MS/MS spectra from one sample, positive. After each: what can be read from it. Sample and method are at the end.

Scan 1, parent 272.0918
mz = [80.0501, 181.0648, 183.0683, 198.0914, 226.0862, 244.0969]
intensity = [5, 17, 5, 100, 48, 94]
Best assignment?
Ion formula C15H14NO4+; adduct and structure open. tR 2.2 min.
Peaks:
  80.0501 C5H6N+
  181.0648 C13H9O+ loss of C2H5NO3
  198.0914 C13H12NO+ loss of C2H2O3
  226.0862 C14H12NO2+ loss of CH2O2
  244.0969 C14H14NO3+ loss of CO
Candidates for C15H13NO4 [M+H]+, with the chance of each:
  O=Cc1ccc2n1C(Cc1ccc(O)cc1)C(=O)OC2, p=0.10
  not listed, p=0.90

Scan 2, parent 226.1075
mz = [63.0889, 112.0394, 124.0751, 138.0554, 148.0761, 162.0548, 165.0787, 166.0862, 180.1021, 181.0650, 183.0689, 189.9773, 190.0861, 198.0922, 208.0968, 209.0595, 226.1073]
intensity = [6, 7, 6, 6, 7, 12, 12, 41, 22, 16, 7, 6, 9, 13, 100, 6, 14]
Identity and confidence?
Likely formula C11H15NO4 ([M+H]+, ion C11H16NO4+). tR 2.2 min.
Peaks:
  112.0394 C5H6NO2+
  124.0751 C7H10NO+
  138.0554 C7H8NO2+ loss of C4H8O2
  148.0761 C9H10NO+ loss of C2H6O3
  162.0548 C9H8NO2+ loss of C2H8O2
  165.0787 C9H11NO2+•
  166.0862 C9H12NO2+ loss of C2H4O2
  180.1021 C10H14NO2+ loss of CH2O2
  190.0861 C11H12NO2+ loss of 2 H2O
  208.0968 C11H14NO3+ loss of H2O
  226.1073 C11H16NO4+ (precursor)
Candidates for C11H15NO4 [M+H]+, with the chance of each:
  3-(5-amino-2,3-dimethoxyphenyl)propanoic acid, COc1cc(N)cc(CCC(=O)O)c1OC, p=0.20
  CC(=O)N(C)CC(O)c1ccc(O)c(O)c1, p=0.08
  not listed, p=0.72

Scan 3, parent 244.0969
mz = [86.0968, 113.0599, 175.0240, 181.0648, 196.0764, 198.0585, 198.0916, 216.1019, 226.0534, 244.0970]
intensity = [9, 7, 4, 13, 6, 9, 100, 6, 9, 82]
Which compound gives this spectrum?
Ion formula C14H14NO3+; adduct and structure open. tR 2.2 min.
Peaks:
  113.0599 C6H9O2+
  181.0648 C13H9O+ loss of CH5NO2
  196.0764 C13H10NO+ loss of CH4O2
  198.0916 C13H12NO+ loss of CH2O2
  216.1019 C13H14NO2+ loss of CO
  244.0970 C14H14NO3+ (precursor)

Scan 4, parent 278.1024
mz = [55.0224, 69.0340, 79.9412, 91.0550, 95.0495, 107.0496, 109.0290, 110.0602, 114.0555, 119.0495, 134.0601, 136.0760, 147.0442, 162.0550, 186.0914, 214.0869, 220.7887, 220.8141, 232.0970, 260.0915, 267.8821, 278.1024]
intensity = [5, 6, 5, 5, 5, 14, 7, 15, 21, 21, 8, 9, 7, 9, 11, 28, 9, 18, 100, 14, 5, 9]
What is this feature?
Ion formula C14H16NO5+; adduct and structure open. tR 2.2 min.
Peaks:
  69.0340 C4H5O+
  91.0550 C7H7+
  95.0495 C6H7O+
  107.0496 C7H7O+
  109.0290 C6H5O2+
  110.0602 C6H8NO+
  114.0555 C5H8NO2+
  119.0495 C8H7O+
  134.0601 C8H8NO+
  136.0760 C8H10NO+
  147.0442 C9H7O2+
  162.0550 C9H8NO2+
  186.0914 C12H12NO+ loss of C2H4O4
  214.0869 C13H12NO2+ loss of CH2O2 + H2O
  232.0970 C13H14NO3+ loss of CH2O2
  260.0915 C14H14NO4+ loss of H2O
  278.1024 C14H16NO5+ (precursor)
Candidates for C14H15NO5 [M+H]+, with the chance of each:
  CC1CC(=O)N(C(Cc2ccc(O)cc2)C(=O)O)C1=O, p=0.32
  O=C(O)C(Cc1ccc(O)cc1)N1C(=O)CCCC1=O, p=0.06
  not listed, p=0.62

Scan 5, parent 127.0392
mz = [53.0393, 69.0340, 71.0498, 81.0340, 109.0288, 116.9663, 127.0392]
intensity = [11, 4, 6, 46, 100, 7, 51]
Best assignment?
Ion formula C6H7O3+; adduct and structure open. tR 2.2 min.
Peaks:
  53.0393 C4H5+ loss of C2H2O3
  69.0340 C4H5O+ loss of C2H2O2
  71.0498 C4H7O+ loss of C2O2
  81.0340 C5H5O+ loss of CH2O2
  109.0288 C6H5O2+ loss of H2O
  127.0392 C6H7O3+ (precursor)

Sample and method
The study covers: Botrytis cinerea, Bacillus subtilis
Instrument: Q Exactive HF
Study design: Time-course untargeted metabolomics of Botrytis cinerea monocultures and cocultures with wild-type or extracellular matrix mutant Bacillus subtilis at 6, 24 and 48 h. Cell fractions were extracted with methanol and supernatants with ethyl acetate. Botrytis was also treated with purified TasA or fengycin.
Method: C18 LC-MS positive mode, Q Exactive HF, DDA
Title: Botrytis-Bacillus - Interaction
Repository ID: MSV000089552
